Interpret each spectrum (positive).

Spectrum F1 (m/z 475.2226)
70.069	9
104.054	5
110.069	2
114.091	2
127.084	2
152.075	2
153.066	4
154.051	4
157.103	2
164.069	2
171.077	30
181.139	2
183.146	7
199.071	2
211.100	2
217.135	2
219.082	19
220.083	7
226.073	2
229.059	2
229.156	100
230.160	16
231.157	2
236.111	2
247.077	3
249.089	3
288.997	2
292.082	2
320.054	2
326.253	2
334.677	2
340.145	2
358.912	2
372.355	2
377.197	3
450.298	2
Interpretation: Ion formula C20H35N4O7S+; adduct and structure open. (p = 1.00). Elutes at 2.4 min.
Peak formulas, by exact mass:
m/z 104.054 C4H10NS+
m/z 153.066 C7H9N2O2+
m/z 171.077 C7H11N2O3+

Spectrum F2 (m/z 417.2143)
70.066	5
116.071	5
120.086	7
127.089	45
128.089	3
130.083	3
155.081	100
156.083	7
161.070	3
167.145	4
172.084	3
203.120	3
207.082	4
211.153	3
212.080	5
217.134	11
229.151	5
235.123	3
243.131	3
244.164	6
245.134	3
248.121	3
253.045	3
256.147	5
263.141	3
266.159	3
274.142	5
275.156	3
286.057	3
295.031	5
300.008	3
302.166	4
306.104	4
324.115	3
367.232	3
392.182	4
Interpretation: C21H29N4O5+; most likely C21H28N4O5 as [M+H]+. No structure assigned. (p = 0.92). Elutes at 2.4 min.
Structure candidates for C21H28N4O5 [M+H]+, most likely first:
NC(Cc1ccccc1)C(=O)N1CCCC1C(=O)NCC(=O)N1CCCC1C(=O)O: 34%
NCC(=O)N1CCCC1C(=O)NC(Cc1ccccc1)C(=O)N1CCCC1C(=O)O (in silico): 12%
other: 54%
Peak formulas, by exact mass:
m/z 70.066 C4H8N+
m/z 116.071 C5H10NO2+
m/z 155.081 C7H11N2O2+
m/z 212.080 C12H10N3O+
m/z 217.134 C13H17N2O+
m/z 244.164 C11H22N3O3+
m/z 256.147 C15H18N3O+

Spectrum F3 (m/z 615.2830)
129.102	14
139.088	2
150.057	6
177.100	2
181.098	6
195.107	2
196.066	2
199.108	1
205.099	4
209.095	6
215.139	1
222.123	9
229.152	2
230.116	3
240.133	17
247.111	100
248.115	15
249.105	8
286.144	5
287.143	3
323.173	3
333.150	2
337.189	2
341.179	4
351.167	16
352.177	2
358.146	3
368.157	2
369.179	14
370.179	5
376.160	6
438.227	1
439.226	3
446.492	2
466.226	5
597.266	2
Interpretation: C26H43N6O9S+; most likely C26H42N6O9S as [M+H]+. No structure assigned. Class: Polypeptides. (p = 0.92). Elutes at 2.0 min.
Structure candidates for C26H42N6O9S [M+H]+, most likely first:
CSCCC(NC(=O)C1CCCN1C(=O)C(CCC(=O)O)NC(=O)C(CCCCN)NC(=O)C1CCC(=O)N1)C(=O)O (in silico): 23%
other: 77%
Peak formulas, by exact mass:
m/z 129.102 C6H13N2O+
m/z 181.098 C9H13N2O2+
m/z 222.123 C11H16N3O2+
m/z 240.133 C11H18N3O3+

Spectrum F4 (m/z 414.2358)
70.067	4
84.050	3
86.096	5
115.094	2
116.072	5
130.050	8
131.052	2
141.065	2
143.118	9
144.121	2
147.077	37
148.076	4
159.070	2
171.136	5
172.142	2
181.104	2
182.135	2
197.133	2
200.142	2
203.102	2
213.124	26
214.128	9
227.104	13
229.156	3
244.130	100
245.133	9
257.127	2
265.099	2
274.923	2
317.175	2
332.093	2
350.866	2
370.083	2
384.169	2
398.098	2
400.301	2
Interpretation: C18H32N5O6+; most likely C18H31N5O6 as [M+H]+. No structure assigned. (p = 0.95). Elutes at 1.9 min.
Structure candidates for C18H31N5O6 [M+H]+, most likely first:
CCC(C)C(NC(=O)CN)C(=O)N1CCCC1C(=O)NC(CCC(N)=O)C(=O)O (in silico): 11%
CC(C)CC(NC(=O)CN)C(=O)N1CCCC1C(=O)NC(CCC(N)=O)C(=O)O (in silico): 5%
other: 84%
Peak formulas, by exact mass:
m/z 70.067 C4H8N+
m/z 86.096 C5H12N+
m/z 116.072 C5H10NO2+
m/z 130.050 C5H8NO3+
m/z 143.118 C7H15N2O+
m/z 147.077 C5H11N2O3+
m/z 148.076 C9H10NO+
m/z 213.124 C10H17N2O3+
m/z 227.104 C10H15N2O4+
m/z 244.130 C10H18N3O4+

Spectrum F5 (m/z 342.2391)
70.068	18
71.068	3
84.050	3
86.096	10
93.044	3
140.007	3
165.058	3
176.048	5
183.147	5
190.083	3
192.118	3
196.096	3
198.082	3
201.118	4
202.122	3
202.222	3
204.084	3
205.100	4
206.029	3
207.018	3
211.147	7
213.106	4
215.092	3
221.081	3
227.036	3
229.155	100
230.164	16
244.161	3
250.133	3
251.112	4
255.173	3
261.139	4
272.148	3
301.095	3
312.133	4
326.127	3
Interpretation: diprotin A, CCC(C)C(N)C(=O)N1CCCC1C(=O)NC(C(=O)O)C(C)CC or a close isomer (C17H31N3O4, [M+H]+). (p = 0.92). Elutes at 2.4 min.
Structure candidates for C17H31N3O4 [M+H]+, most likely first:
diprotin A, CCC(C)C(N)C(=O)N1CCCC1C(=O)NC(C(=O)O)C(C)CC: 14%
Leu-Pro-Ile, CCC(C)C(NC(=O)C1CCCN1C(=O)C(N)CC(C)C)C(=O)O: 4%
Ile-Pro-Leu, CCC(C)C(N)C(=O)N1CCCC1C(=O)NC(CC(C)C)C(=O)O: 4%
other: 78%
Peak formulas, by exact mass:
m/z 86.096 C5H12N+
m/z 211.147 C16H19+
m/z 229.155 C11H21N2O3+
m/z 230.164 C14H20N3+

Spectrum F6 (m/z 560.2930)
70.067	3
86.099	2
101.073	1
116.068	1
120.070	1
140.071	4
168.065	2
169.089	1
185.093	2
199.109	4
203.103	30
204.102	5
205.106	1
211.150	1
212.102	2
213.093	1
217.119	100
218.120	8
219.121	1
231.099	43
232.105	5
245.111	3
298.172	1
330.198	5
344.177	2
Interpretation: C24H42N5O10+; most likely C24H41N5O10 as [M+H]+. No structure assigned. (p = 0.99). Elutes at 2.1 min.
Structure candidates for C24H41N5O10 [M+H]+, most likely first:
CCC(C)C(NC(=O)C(CCC(=O)O)NC(=O)C(N)C(C)O)C(=O)N1CCCC1C(=O)NC(C(=O)O)C(C)O (in silico): 12%
CC(C)CC(NC(=O)C(CCC(=O)O)NC(=O)C(N)C(C)O)C(=O)N1CCCC1C(=O)NC(C(=O)O)C(C)O (in silico): 7%
other: 81%
Peak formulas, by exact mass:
m/z 203.103 C8H15N2O4+
m/z 204.102 C12H14NO2+
m/z 217.119 C9H17N2O4+
m/z 231.099 C9H15N2O5+

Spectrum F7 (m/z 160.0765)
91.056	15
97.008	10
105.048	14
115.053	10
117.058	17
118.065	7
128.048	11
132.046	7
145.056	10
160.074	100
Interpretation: C10H10NO+; most likely C10H9NO as [M+H]+. No structure assigned. (p = 0.97). Elutes at 2.1 min.
Structure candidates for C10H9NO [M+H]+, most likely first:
1-methyl-2-quinolinone, Cn1c(=O)ccc2ccccc21: 33%
Hydroxymethylquinoline, Cc1cc(O)c2ccccc2n1: 6%
2-methylisoquinolin-8-one, Cn1ccc2cccc(=O)c-2c1: 4%
other: 57%
Peak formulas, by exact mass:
m/z 115.053 C9H7+ (loss of CH3NO)
m/z 118.065 C8H8N+ (loss of C2H2O)
m/z 128.048 C9H6N+ (loss of CH4O)
m/z 132.046 C8H6NO+ (loss of C2H4)

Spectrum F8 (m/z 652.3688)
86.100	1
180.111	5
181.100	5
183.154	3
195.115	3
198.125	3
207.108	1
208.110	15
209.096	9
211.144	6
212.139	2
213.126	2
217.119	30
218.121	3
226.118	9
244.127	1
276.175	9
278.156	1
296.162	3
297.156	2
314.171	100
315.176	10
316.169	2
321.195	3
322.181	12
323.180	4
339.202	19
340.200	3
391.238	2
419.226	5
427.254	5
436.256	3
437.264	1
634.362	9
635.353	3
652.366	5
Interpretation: C30H50N7O9+; most likely C30H49N7O9 as [M+H]+. No structure assigned. (p = 0.96). Elutes at 2.1 min.
Structure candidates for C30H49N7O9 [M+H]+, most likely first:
CC(C)CC(NC(=O)C1CCCN1C(=O)C(N)CCC(N)=O)C(=O)N1CCCC1C(=O)N1CCCC1C(=O)NC(C(=O)O)C(C)O (in silico): 16%
other: 84%
Peak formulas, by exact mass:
m/z 181.100 C14H13+
m/z 209.096 C15H13O+
m/z 211.144 C11H19N2O2+
m/z 226.118 C10H16N3O3+
m/z 634.362 C30H48N7O8+ (loss of H2O)
m/z 652.366 C30H50N7O9+ (precursor)

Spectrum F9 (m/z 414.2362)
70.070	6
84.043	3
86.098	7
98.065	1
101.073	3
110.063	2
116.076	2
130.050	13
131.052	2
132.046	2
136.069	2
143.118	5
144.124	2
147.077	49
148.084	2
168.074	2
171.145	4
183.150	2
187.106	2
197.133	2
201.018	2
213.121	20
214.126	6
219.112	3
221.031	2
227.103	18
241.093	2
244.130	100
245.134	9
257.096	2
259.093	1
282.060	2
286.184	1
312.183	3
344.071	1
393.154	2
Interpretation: C18H32N5O6+; most likely C18H31N5O6 as [M+H]+. No structure assigned. (p = 0.95). Elutes at 1.9 min.
Structure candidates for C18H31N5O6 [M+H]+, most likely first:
CCC(C)C(NC(=O)CN)C(=O)N1CCCC1C(=O)NC(CCC(N)=O)C(=O)O (in silico): 11%
CC(C)CC(NC(=O)CN)C(=O)N1CCCC1C(=O)NC(CCC(N)=O)C(=O)O (in silico): 5%
other: 84%
Peak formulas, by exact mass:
m/z 86.098 C5H12N+
m/z 130.050 C5H8NO3+
m/z 143.118 C7H15N2O+
m/z 147.077 C5H11N2O3+
m/z 227.103 C10H15N2O4+
m/z 244.130 C10H18N3O4+

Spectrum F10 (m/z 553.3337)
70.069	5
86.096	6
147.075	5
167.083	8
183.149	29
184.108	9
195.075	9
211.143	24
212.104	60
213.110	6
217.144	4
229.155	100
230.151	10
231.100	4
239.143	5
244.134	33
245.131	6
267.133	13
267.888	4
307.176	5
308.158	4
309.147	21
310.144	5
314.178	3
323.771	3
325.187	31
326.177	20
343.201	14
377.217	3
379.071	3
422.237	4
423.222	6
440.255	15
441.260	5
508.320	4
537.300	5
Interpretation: C26H45N6O7+; most likely C26H44N6O7 as [M+H]+. No structure assigned. (p = 0.96). Elutes at 2.4 min.
Peak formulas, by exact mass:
m/z 86.096 C5H12N+
m/z 147.075 C5H11N2O3+
m/z 167.083 C8H11N2O2+
m/z 183.149 C10H19N2O+
m/z 184.108 C8H14N3O2+
m/z 195.075 C9H11N2O3+
m/z 212.104 C9H14N3O3+
m/z 229.155 C11H21N2O3+
m/z 239.143 C17H19O+
m/z 244.134 C15H18NO2+
m/z 309.147 C15H21N2O5+
m/z 423.222 C20H31N4O6+
m/z 537.300 C25H41N6O7+ (loss of CH4)

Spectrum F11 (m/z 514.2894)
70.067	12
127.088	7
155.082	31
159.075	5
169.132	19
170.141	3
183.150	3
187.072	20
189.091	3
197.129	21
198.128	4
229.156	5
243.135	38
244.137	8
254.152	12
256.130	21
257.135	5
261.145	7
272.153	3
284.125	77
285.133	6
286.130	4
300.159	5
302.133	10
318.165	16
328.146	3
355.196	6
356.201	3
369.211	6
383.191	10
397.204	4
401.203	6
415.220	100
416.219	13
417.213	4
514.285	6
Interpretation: C23H40N5O8+; most likely C23H39N5O8 as [M+H]+. No structure assigned. (p = 0.95). Elutes at 2.2 min.
Peak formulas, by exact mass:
m/z 127.088 C6H11N2O+
m/z 155.082 C7H11N2O2+
m/z 159.075 C6H11N2O3+
m/z 187.072 C7H11N2O4+
m/z 197.129 C10H17N2O2+
m/z 261.145 C11H21N2O5+
m/z 284.125 C12H18N3O5+
m/z 285.133 C14H21O6+
m/z 355.196 C16H27N4O5+
m/z 369.211 C17H29N4O5+
m/z 383.191 C17H27N4O6+
m/z 415.220 C18H31N4O7+ (loss of C5H9NO)
m/z 514.285 C23H40N5O8+ (precursor)

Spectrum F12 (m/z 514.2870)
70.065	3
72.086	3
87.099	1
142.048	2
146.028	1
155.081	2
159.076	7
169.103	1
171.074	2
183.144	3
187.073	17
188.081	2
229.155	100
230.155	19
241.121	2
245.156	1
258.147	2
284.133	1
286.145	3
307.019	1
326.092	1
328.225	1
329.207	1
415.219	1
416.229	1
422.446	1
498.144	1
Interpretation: C23H40N5O8+; most likely C23H39N5O8 as [M+H]+. No structure assigned. (p = 0.94). Elutes at 2.4 min.
Peak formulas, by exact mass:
m/z 159.076 C6H11N2O3+
m/z 187.073 C7H11N2O4+
m/z 229.155 C11H21N2O3+

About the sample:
Sample origin: Pseudomonas aeruginosa
Mass spectrometer: microTOF LC
Preparation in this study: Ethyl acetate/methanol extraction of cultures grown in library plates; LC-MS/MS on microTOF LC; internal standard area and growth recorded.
Strain: PA14
Extract: ethyl acetate/methanol
Genotype: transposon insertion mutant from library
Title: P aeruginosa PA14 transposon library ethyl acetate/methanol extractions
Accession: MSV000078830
